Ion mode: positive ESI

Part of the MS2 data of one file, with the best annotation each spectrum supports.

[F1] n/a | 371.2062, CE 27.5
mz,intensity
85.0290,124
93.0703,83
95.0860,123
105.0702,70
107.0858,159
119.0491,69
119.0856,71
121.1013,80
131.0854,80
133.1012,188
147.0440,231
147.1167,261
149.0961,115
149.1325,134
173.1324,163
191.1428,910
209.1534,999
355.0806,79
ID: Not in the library, but it fragments like 3,5,5-Trimethyl-4-[3-(beta-D-glucopyranosyloxy)butyl]-2-cyclohexene-1-one (CC1=CC(=O)CC(C)(C)C1CCC(C)OC1OC(CO)C(O)C(O)C1O) offset by -2.0157 = -H2. Ion C19H31O7+, neutral C19H30O7. The formula is firmer than the structure.
Peaks:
- 209.1534 = C13H21O2+
- 191.1428 = C13H19O+
- 173.1324 = C13H17+
- 149.1325 = C11H17+
- 149.0961 = C10H13O+
- 147.1167 = C11H15+
- 133.1012 = C10H13+
- 131.0854 = C10H11+
- 121.1013 = C9H13+
- 119.0856 = C9H11+
- 107.0858 = C8H11+
- 105.0702 = C8H9+
- 95.0860 = C7H11+
- 93.0703 = C7H9+
- 85.0290 = C4H5O2+

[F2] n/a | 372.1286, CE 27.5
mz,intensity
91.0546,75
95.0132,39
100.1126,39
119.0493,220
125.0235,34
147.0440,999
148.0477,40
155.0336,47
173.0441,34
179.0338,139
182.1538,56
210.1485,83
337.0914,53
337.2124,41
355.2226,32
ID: Ion C16H22NO9+, likely [M+NH4]+ of C16H18O9; structure open.
Peaks:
- 337.0914 = C16H17O8+ loss of H2O + NH3
- 210.1485 = C12H20NO2+
- 179.0338 = C9H7O4+
- 155.0336 = C7H7O4+
- 147.0440 = C9H7O2+
- 119.0493 = C8H7O+
- 91.0546 = C7H7+

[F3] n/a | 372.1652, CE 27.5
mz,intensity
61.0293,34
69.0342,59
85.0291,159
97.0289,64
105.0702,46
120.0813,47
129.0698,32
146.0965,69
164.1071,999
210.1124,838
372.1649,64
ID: Ion C17H26NO8+, likely [M+H]+ of C17H25NO8; structure open.
Candidates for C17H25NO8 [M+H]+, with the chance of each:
- O=C(O)C(Cc1ccccc1)NCCOC1OC(CO)C(O)C(O)C1O (in silico) (0.21)
- none of these (0.79)
Peaks:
- 372.1649 = precursor
- 210.1124 = C11H16NO3+
- 164.1071 = C10H14NO+
- 146.0965 = C10H12N+
- 120.0813 = C8H10N+
- 105.0702 = C8H9+
- 97.0289 = C5H5O2+
- 85.0291 = C4H5O2+
- 69.0342 = C4H5O+

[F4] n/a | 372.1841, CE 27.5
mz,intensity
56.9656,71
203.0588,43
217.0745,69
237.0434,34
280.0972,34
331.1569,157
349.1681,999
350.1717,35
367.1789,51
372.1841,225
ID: No confident match or formula.

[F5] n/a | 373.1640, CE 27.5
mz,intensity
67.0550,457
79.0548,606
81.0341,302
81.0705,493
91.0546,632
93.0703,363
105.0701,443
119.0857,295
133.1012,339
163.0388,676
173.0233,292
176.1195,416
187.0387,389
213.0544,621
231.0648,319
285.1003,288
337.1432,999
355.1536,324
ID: Ion formula probably C21H25O6+.
Peaks:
- 355.1536 = C21H23O5+ loss of H2O
- 337.1432 = C21H21O4+ loss of 2 H2O
- 231.0648 = C13H11O4+
- 213.0544 = C13H9O3+
- 187.0387 = C11H7O3+
- 176.1195 = C12H16O+•
- 163.0388 = C9H7O3+
- 133.1012 = C10H13+
- 119.0857 = C9H11+
- 105.0701 = C8H9+
- 93.0703 = C7H9+
- 91.0546 = C7H7+
- 81.0705 = C6H9+
- 81.0341 = C5H5O+
- 79.0548 = C6H7+
- 67.0550 = C5H7+

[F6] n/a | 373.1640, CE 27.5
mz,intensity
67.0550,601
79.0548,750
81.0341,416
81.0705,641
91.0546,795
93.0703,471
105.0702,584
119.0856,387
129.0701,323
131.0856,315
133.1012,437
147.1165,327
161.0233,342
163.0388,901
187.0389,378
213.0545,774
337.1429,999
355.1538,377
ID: Ion formula probably C21H25O6+.
Peaks:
- 355.1538 = C21H23O5+ loss of H2O
- 337.1429 = C21H21O4+ loss of 2 H2O
- 213.0545 = C13H9O3+
- 187.0389 = C11H7O3+
- 163.0388 = C9H7O3+
- 161.0233 = C9H5O3+
- 147.1165 = C11H15+
- 133.1012 = C10H13+
- 131.0856 = C10H11+
- 129.0701 = C10H9+
- 119.0856 = C9H11+
- 105.0702 = C8H9+
- 93.0703 = C7H9+
- 91.0546 = C7H7+
- 81.0705 = C6H9+
- 81.0341 = C5H5O+
- 79.0548 = C6H7+
- 67.0550 = C5H7+

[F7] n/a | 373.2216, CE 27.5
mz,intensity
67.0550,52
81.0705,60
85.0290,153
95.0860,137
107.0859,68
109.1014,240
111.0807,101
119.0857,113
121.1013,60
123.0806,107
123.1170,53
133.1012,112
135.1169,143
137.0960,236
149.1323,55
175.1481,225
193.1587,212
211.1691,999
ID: Ion C19H33O7+, likely [M+H]+ of C19H32O7; structure open.
Peaks:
- 211.1691 = C13H23O2+
- 193.1587 = C13H21O+
- 175.1481 = C13H19+
- 149.1323 = C11H17+
- 137.0960 = C9H13O+
- 135.1169 = C10H15+
- 133.1012 = C10H13+
- 123.1170 = C9H15+
- 123.0806 = C8H11O+
- 121.1013 = C9H13+
- 119.0857 = C9H11+
- 111.0807 = C7H11O+
- 109.1014 = C8H13+
- 107.0859 = C8H11+
- 95.0860 = C7H11+
- 85.0290 = C4H5O2+
- 81.0705 = C6H9+
- 67.0550 = C5H7+

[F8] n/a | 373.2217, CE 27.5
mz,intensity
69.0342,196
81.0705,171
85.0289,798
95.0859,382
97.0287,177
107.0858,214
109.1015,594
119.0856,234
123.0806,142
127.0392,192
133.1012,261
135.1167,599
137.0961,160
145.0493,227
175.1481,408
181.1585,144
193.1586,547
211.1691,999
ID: Ion C19H33O7+, likely [M+H]+ of C19H32O7; structure open.
Peaks:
- 211.1691 = C13H23O2+
- 193.1586 = C13H21O+
- 181.1585 = C12H21O+
- 175.1481 = C13H19+
- 145.0493 = C6H9O4+
- 137.0961 = C9H13O+
- 135.1167 = C10H15+
- 133.1012 = C10H13+
- 127.0392 = C6H7O3+
- 123.0806 = C8H11O+
- 119.0856 = C9H11+
- 109.1015 = C8H13+
- 107.0858 = C8H11+
- 97.0287 = C5H5O2+
- 95.0859 = C7H11+
- 85.0289 = C4H5O2+
- 81.0705 = C6H9+
- 69.0342 = C4H5O+

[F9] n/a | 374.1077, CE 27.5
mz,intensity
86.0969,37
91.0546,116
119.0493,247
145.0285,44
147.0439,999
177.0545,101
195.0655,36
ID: The ion is C15H20NO10+.
Peaks:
- 177.0545 = C10H9O3+
- 147.0439 = C9H7O2+
- 145.0285 = C9H5O2+
- 119.0493 = C8H7O+
- 91.0546 = C7H7+

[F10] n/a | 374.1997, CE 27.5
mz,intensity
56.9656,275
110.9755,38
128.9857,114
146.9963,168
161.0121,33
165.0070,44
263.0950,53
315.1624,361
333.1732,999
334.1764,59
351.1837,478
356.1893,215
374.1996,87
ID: No confident match or formula.

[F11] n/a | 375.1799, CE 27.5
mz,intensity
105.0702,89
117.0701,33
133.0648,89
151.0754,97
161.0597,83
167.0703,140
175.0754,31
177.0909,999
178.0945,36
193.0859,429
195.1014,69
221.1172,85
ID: The ion is C21H27O6+.
Peaks:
- 221.1172 = C13H17O3+
- 195.1014 = C11H15O3+
- 193.0859 = C11H13O3+
- 177.0909 = C11H13O2+
- 167.0703 = C9H11O3+
- 161.0597 = C10H9O2+
- 151.0754 = C9H11O2+
- 133.0648 = C9H9O+
- 105.0702 = C8H9+

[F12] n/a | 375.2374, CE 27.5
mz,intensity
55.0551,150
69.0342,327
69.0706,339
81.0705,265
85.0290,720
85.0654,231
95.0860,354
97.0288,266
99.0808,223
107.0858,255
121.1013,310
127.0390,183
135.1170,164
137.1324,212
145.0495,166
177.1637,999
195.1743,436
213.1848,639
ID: The ion is C19H35O7+.
Peaks:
- 213.1848 = C13H25O2+
- 195.1743 = C13H23O+
- 177.1637 = C13H21+
- 145.0495 = C6H9O4+
- 137.1324 = C10H17+
- 135.1170 = C10H15+
- 127.0390 = C6H7O3+
- 121.1013 = C9H13+
- 107.0858 = C8H11+
- 99.0808 = C6H11O+
- 97.0288 = C5H5O2+
- 95.0860 = C7H11+
- 85.0654 = C5H9O+
- 85.0290 = C4H5O2+
- 81.0705 = C6H9+
- 69.0706 = C5H9+
- 69.0342 = C4H5O+
- 55.0551 = C4H7+

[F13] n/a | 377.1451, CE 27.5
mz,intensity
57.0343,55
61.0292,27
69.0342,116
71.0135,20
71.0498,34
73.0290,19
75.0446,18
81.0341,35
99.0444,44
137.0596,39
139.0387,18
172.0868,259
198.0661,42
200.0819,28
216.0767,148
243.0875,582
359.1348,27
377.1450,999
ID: C17H20N4O6, seen as [M+H]+. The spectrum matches Riboflavin, Cc1cc2nc3c(=O)[nH]c(=O)nc-3n(CC(O)C(O)C(O)CO)c2cc1C (MSI level 2).
Peaks:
- 377.1450 = precursor
- 359.1348 = C17H19N4O5+ loss of H2O
- 243.0875 = C12H11N4O2+
- 216.0767 = C11H10N3O2+
- 200.0819 = C11H10N3O+
- 198.0661 = C11H8N3O+
- 172.0868 = C10H10N3+
- 99.0444 = C5H7O2+
- 81.0341 = C5H5O+
- 75.0446 = C3H7O2+
- 73.0290 = C3H5O2+
- 71.0498 = C4H7O+
- 71.0135 = C3H3O2+
- 69.0342 = C4H5O+
- 61.0292 = C2H5O2+
- 57.0343 = C3H5O+

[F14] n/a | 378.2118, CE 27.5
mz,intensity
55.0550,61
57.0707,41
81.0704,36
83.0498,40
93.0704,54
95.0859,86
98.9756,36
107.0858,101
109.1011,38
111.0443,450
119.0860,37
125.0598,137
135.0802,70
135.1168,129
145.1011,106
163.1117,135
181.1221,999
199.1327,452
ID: Ion C17H32NO8+, likely [M+NH4]+ of C17H28O8; structure open.
Peaks:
- 199.1327 = C11H19O3+
- 181.1221 = C11H17O2+
- 163.1117 = C11H15O+
- 145.1011 = C11H13+
- 135.1168 = C10H15+
- 135.0802 = C9H11O+
- 125.0598 = C7H9O2+
- 111.0443 = C6H7O2+
- 107.0858 = C8H11+
- 95.0859 = C7H11+
- 93.0704 = C7H9+
- 83.0498 = C5H7O+
- 57.0707 = C4H9+
- 55.0550 = C4H7+

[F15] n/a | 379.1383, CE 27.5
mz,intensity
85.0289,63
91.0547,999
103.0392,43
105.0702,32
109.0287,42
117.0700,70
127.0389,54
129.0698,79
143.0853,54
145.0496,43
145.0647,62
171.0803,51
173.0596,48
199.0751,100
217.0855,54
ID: The ion is C19H23O8+.
Peaks:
- 217.0855 = C13H13O3+
- 199.0751 = C13H11O2+
- 173.0596 = C11H9O2+
- 171.0803 = C12H11O+
- 145.0647 = C10H9O+
- 145.0496 = C6H9O4+
- 143.0853 = C11H11+
- 129.0698 = C10H9+
- 127.0389 = C6H7O3+
- 117.0700 = C9H9+
- 109.0287 = C6H5O2+
- 103.0392 = C4H7O3+
- 91.0547 = C7H7+
- 85.0289 = C4H5O2+

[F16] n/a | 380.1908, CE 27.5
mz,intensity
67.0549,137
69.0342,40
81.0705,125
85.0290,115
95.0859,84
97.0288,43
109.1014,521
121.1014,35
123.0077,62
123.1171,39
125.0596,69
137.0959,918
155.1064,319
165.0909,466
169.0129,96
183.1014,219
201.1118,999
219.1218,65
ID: Ion C16H30NO9+, likely [M+NH4]+ of C16H26O9; structure open.
Peaks:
- 201.1118 = C10H17O4+
- 183.1014 = C10H15O3+
- 169.0129 = C7H5O5+
- 165.0909 = C10H13O2+
- 155.1064 = C9H15O2+
- 137.0959 = C9H13O+
- 125.0596 = C7H9O2+
- 109.1014 = C8H13+
- 97.0288 = C5H5O2+
- 95.0859 = C7H11+
- 85.0290 = C4H5O2+
- 81.0705 = C6H9+
- 69.0342 = C4H5O+
- 67.0549 = C5H7+

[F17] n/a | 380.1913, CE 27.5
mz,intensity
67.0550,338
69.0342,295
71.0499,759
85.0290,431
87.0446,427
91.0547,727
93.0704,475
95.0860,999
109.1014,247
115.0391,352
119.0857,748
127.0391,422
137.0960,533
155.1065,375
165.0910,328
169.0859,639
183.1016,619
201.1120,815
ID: Ion C16H30NO9+, likely [M+NH4]+ of C16H26O9; structure open.
Peaks:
- 201.1120 = C10H17O4+
- 183.1016 = C10H15O3+
- 169.0859 = C9H13O3+
- 165.0910 = C10H13O2+
- 155.1065 = C9H15O2+
- 137.0960 = C9H13O+
- 127.0391 = C6H7O3+
- 119.0857 = C9H11+
- 115.0391 = C5H7O3+
- 109.1014 = C8H13+
- 95.0860 = C7H11+
- 93.0704 = C7H9+
- 91.0547 = C7H7+
- 87.0446 = C4H7O2+
- 85.0290 = C4H5O2+
- 71.0499 = C4H7O+
- 69.0342 = C4H5O+
- 67.0550 = C5H7+

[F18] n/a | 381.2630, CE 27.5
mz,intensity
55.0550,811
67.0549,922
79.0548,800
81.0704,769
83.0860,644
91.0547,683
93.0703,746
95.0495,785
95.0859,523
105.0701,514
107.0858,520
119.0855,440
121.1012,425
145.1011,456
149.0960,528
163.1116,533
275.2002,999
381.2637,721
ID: The ion is C22H37O5+.
Peaks:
- 381.2637 = precursor
- 275.2002 = C18H27O2+
- 163.1116 = C11H15O+
- 149.0960 = C10H13O+
- 145.1011 = C11H13+
- 121.1012 = C9H13+
- 119.0855 = C9H11+
- 107.0858 = C8H11+
- 105.0701 = C8H9+
- 95.0859 = C7H11+
- 95.0495 = C6H7O+
- 93.0703 = C7H9+
- 91.0547 = C7H7+
- 83.0860 = C6H11+
- 81.0704 = C6H9+
- 79.0548 = C6H7+
- 67.0549 = C5H7+
- 55.0550 = C4H7+

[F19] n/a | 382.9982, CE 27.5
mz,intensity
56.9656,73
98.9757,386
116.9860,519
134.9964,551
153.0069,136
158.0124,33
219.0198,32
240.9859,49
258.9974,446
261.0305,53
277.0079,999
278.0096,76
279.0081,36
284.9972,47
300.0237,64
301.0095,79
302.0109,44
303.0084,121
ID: Unknown.

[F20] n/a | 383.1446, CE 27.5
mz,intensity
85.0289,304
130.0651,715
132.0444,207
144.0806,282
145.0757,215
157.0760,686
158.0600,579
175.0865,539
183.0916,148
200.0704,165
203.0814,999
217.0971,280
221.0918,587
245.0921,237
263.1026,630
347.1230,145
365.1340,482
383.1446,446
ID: Ion C17H23N2O8+, likely [M+H]+ of C17H22N2O8; structure open.
Peaks:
- 383.1446 = precursor
- 365.1340 = C17H21N2O7+ loss of H2O
- 347.1230 = C17H19N2O6+ loss of 2 H2O
- 263.1026 = C13H15N2O4+
- 245.0921 = C13H13N2O3+
- 221.0918 = C11H13N2O3+
- 217.0971 = C12H13N2O2+
- 203.0814 = C11H11N2O2+
- 200.0704 = C12H10NO2+
- 183.0916 = C12H11N2+
- 175.0865 = C10H11N2O+
- 158.0600 = C10H8NO+
- 157.0760 = C10H9N2+
- 145.0757 = C9H9N2+
- 144.0806 = C10H10N+
- 132.0444 = C8H6NO+
- 130.0651 = C9H8N+
- 85.0289 = C4H5O2+

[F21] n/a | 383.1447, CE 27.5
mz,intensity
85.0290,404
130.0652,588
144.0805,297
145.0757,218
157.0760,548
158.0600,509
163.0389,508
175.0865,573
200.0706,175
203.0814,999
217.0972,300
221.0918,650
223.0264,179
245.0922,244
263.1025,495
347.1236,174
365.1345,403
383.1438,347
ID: Ion C17H23N2O8+, likely [M+H]+ of C17H22N2O8; structure open.
Peaks:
- 383.1438 = precursor
- 365.1345 = C17H21N2O7+ loss of H2O
- 347.1236 = C17H19N2O6+ loss of 2 H2O
- 263.1025 = C13H15N2O4+
- 245.0922 = C13H13N2O3+
- 221.0918 = C11H13N2O3+
- 217.0972 = C12H13N2O2+
- 203.0814 = C11H11N2O2+
- 200.0706 = C12H10NO2+
- 175.0865 = C10H11N2O+
- 163.0389 = C9H7O3+
- 158.0600 = C10H8NO+
- 157.0760 = C10H9N2+
- 145.0757 = C9H9N2+
- 144.0805 = C10H10N+
- 130.0652 = C9H8N+
- 85.0290 = C4H5O2+

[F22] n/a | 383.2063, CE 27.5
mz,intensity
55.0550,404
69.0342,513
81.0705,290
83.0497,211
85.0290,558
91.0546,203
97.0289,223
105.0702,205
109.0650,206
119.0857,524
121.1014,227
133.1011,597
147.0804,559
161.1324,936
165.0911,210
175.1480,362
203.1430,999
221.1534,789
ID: Ion C20H31O7+, likely [M+H]+ of C20H30O7; structure open.
Candidates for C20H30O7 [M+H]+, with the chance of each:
- CC1(C)CC2C3=CC(=O)CC3(C)C(OC3OC(CO)C(O)C(O)C3O)C2C1 (0.26)
- C=C(C)C1C=C2C(=CC(OC3OC(CO)C(O)C(O)C3O)C(O)C2C)CC1 (0.14)
- none of these (0.60)
Peaks:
- 221.1534 = C14H21O2+
- 203.1430 = C14H19O+
- 175.1480 = C13H19+
- 165.0911 = C10H13O2+
- 161.1324 = C12H17+
- 147.0804 = C10H11O+
- 133.1011 = C10H13+
- 121.1014 = C9H13+
- 119.0857 = C9H11+
- 109.0650 = C7H9O+
- 105.0702 = C8H9+
- 97.0289 = C5H5O2+
- 91.0546 = C7H7+
- 85.0290 = C4H5O2+
- 83.0497 = C5H7O+
- 81.0705 = C6H9+
- 69.0342 = C4H5O+
- 55.0550 = C4H7+

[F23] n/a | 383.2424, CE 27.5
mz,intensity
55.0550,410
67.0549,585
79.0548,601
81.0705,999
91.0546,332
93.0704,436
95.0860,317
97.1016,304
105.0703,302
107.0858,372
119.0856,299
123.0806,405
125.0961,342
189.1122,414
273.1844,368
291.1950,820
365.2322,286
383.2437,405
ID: The ion is C21H35O6+.
Peaks:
- 383.2437 = precursor
- 365.2322 = C21H33O5+ loss of H2O
- 291.1950 = C18H27O3+ loss of C3H8O3
- 273.1844 = C18H25O2+
- 189.1122 = C9H17O4+
- 125.0961 = C8H13O+
- 123.0806 = C8H11O+
- 119.0856 = C9H11+
- 107.0858 = C8H11+
- 105.0703 = C8H9+
- 97.1016 = C7H13+
- 95.0860 = C7H11+
- 93.0704 = C7H9+
- 91.0546 = C7H7+
- 81.0705 = C6H9+
- 79.0548 = C6H7+
- 67.0549 = C5H7+
- 55.0550 = C4H7+

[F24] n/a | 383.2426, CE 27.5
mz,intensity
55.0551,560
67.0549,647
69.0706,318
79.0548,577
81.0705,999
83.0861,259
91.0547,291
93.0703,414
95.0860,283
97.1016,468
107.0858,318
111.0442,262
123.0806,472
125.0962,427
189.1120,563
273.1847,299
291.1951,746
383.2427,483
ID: The ion is C21H35O6+.
Peaks:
- 383.2427 = precursor
- 291.1951 = C18H27O3+ loss of C3H8O3
- 273.1847 = C18H25O2+
- 189.1120 = C9H17O4+
- 125.0962 = C8H13O+
- 123.0806 = C8H11O+
- 111.0442 = C6H7O2+
- 107.0858 = C8H11+
- 97.1016 = C7H13+
- 95.0860 = C7H11+
- 93.0703 = C7H9+
- 91.0547 = C7H7+
- 83.0861 = C6H11+
- 81.0705 = C6H9+
- 79.0548 = C6H7+
- 69.0706 = C5H9+
- 67.0549 = C5H7+
- 55.0551 = C4H7+

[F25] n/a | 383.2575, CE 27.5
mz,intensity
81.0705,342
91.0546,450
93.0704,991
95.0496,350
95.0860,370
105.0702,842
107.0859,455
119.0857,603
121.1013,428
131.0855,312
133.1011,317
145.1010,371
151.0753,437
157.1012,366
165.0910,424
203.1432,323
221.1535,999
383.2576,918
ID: Ion C25H35O3+, likely [M+H]+ of C25H34O3; structure open.
Candidates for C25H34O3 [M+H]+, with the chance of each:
- 5,6-epoxy-3-hydroxy-5,6-dihydro-12'-apo-beta-caroten-12'-al, CC(C=O)=CC=CC=C(C)C=CC=C(C)C=CC12OC1(C)CC(O)CC2(C)C (0.25)
- CC(C=O)=CC=CC=C(C)C=CC=C(C)C=C=C1C(C)(C)CC(O)CC1(C)O (0.04)
- CC(C=CC=C(C)C=CC1=C(C)C(=O)C(O)CC1(C)C)=CC=CC=C(C)CO (in silico) (0.03)
- none of these (0.68)
Peaks:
- 383.2576 = precursor
- 221.1535 = C14H21O2+
- 203.1432 = C14H19O+
- 165.0910 = C10H13O2+
- 157.1012 = C12H13+
- 151.0753 = C9H11O2+
- 145.1010 = C11H13+
- 133.1011 = C10H13+
- 131.0855 = C10H11+
- 121.1013 = C9H13+
- 119.0857 = C9H11+
- 107.0859 = C8H11+
- 105.0702 = C8H9+
- 95.0860 = C7H11+
- 95.0496 = C6H7O+
- 93.0704 = C7H9+
- 91.0546 = C7H7+
- 81.0705 = C6H9+

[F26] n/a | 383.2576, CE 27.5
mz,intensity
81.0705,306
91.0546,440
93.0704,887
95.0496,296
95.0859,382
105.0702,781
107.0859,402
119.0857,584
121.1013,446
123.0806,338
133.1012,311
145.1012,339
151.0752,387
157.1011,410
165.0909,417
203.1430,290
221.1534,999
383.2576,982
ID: Ion C25H35O3+, likely [M+H]+ of C25H34O3; structure open.
Candidates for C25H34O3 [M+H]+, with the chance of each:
- 5,6-epoxy-3-hydroxy-5,6-dihydro-12'-apo-beta-caroten-12'-al, CC(C=O)=CC=CC=C(C)C=CC=C(C)C=CC12OC1(C)CC(O)CC2(C)C (0.25)
- CC(C=O)=CC=CC=C(C)C=CC=C(C)C=C=C1C(C)(C)CC(O)CC1(C)O (0.04)
- CC(C=CC=C(C)C=CC1=C(C)C(=O)C(O)CC1(C)C)=CC=CC=C(C)CO (in silico) (0.03)
- none of these (0.68)
Peaks:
- 383.2576 = precursor
- 221.1534 = C14H21O2+
- 203.1430 = C14H19O+
- 165.0909 = C10H13O2+
- 157.1011 = C12H13+
- 151.0752 = C9H11O2+
- 145.1012 = C11H13+
- 133.1012 = C10H13+
- 123.0806 = C8H11O+
- 121.1013 = C9H13+
- 119.0857 = C9H11+
- 107.0859 = C8H11+
- 105.0702 = C8H9+
- 95.0859 = C7H11+
- 95.0496 = C6H7O+
- 93.0704 = C7H9+
- 91.0546 = C7H7+
- 81.0705 = C6H9+

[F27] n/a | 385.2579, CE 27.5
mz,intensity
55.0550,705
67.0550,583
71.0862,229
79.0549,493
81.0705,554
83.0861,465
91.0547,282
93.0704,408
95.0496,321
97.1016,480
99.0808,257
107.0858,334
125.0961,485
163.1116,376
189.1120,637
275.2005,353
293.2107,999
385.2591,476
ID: The ion is C21H37O6+.
Peaks:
- 385.2591 = precursor
- 293.2107 = C18H29O3+ loss of C3H8O3
- 275.2005 = C18H27O2+
- 189.1120 = C9H17O4+
- 163.1116 = C11H15O+
- 125.0961 = C8H13O+
- 107.0858 = C8H11+
- 99.0808 = C6H11O+
- 97.1016 = C7H13+
- 95.0496 = C6H7O+
- 93.0704 = C7H9+
- 91.0547 = C7H7+
- 83.0861 = C6H11+
- 81.0705 = C6H9+
- 79.0549 = C6H7+
- 71.0862 = C5H11+
- 67.0550 = C5H7+
- 55.0550 = C4H7+

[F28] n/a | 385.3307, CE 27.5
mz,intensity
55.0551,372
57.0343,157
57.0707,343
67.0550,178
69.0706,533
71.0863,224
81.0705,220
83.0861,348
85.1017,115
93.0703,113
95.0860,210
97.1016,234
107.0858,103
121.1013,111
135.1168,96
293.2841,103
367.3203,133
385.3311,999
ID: Ion C23H45O4+, likely [M+H]+ of C23H44O4; structure open.
Peaks:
- 385.3311 = precursor
- 367.3203 = C23H43O3+ loss of H2O
- 293.2841 = C20H37O+ loss of C3H8O3
- 135.1168 = C10H15+
- 121.1013 = C9H13+
- 107.0858 = C8H11+
- 97.1016 = C7H13+
- 95.0860 = C7H11+
- 93.0703 = C7H9+
- 85.1017 = C6H13+
- 83.0861 = C6H11+
- 81.0705 = C6H9+
- 71.0863 = C5H11+
- 69.0706 = C5H9+
- 67.0550 = C5H7+
- 57.0707 = C4H9+
- 57.0343 = C3H5O+
- 55.0551 = C4H7+

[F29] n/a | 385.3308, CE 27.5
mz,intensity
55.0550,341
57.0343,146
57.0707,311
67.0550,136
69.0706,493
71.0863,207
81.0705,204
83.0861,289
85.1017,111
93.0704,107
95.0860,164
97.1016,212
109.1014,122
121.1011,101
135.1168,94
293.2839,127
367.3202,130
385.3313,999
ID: Ion C23H45O4+, likely [M+H]+ of C23H44O4; structure open.
Peaks:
- 385.3313 = precursor
- 367.3202 = C23H43O3+ loss of H2O
- 293.2839 = C20H37O+ loss of C3H8O3
- 135.1168 = C10H15+
- 121.1011 = C9H13+
- 109.1014 = C8H13+
- 97.1016 = C7H13+
- 95.0860 = C7H11+
- 93.0704 = C7H9+
- 85.1017 = C6H13+
- 83.0861 = C6H11+
- 81.0705 = C6H9+
- 71.0863 = C5H11+
- 69.0706 = C5H9+
- 67.0550 = C5H7+
- 57.0707 = C4H9+
- 57.0343 = C3H5O+
- 55.0550 = C4H7+
